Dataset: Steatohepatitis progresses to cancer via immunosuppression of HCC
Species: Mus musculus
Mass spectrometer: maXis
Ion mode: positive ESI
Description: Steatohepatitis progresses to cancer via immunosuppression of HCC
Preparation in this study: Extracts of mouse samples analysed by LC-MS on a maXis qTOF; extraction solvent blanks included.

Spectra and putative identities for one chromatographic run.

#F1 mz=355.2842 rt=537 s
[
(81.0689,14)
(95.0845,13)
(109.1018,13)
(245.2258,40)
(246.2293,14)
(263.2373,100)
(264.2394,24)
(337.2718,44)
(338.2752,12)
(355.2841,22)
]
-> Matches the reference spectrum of MG 18:2: C21H38O4, ion [M+H]+. (monoacylglycerol).
Annotated peaks: 355.2841: precursor; 263.2373: C18H31O+ (C3H8O3 lost); 245.2258: C18H29+; 109.1018: C8H13+; 95.0845: C7H11+; 81.0689: C6H9+

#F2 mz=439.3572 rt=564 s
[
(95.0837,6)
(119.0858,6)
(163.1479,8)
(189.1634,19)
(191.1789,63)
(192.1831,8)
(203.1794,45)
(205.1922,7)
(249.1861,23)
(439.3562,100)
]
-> The ion is C30H47O2+. Class: Prenol lipids.
Annotated peaks: 439.3562: precursor; 203.1794: C15H23+; 191.1789: C14H23+; 189.1634: C14H21+; 163.1479: C12H19+; 119.0858: C9H11+

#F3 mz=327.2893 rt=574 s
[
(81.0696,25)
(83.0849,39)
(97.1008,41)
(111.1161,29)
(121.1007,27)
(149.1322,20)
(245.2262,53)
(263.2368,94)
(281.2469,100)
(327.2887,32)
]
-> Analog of FA 18:2 ethyl ester; mass difference +18.0106, +H2O. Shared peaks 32, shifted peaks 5. That gives C20H39O3+. Reads as water added: a hydrated form, or a less dehydrated ion of the same compound. The scaffold is a hypothesis.
Annotated peaks: 327.2887: precursor; 281.2469: C18H33O2+ (C2H6O lost); 263.2368: C18H31O+ (C2H8O2 lost); 245.2262: C18H29+ (C2H10O3 lost); 149.1322: C11H17+; 121.1007: C9H13+; 111.1161: C8H15+; 97.1008: C7H13+; 83.0849: C6H11+; 81.0696: C6H9+

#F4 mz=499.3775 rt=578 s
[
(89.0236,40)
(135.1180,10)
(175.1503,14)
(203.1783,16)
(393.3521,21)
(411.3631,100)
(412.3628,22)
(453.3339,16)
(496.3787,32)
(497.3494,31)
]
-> The ion is C32H51O4+.
Annotated peaks: 411.3631: C29H47O+ (C3H4O3 lost); 393.3521: C29H45+; 203.1783: C15H23+; 89.0236: C3H5O3+

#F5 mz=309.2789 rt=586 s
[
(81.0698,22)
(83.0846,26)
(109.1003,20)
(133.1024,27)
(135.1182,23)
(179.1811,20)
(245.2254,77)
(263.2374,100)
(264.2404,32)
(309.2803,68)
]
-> Likely formula C20H36O2 ([M+H]+, ion C20H37O2+). Class: Fatty Acyls.
Annotated peaks: 309.2803: precursor; 263.2374: C18H31O+ (C2H6O lost); 245.2254: C18H29+ (C2H8O2 lost); 109.1003: C8H13+; 83.0846: C6H11+; 81.0698: C6H9+
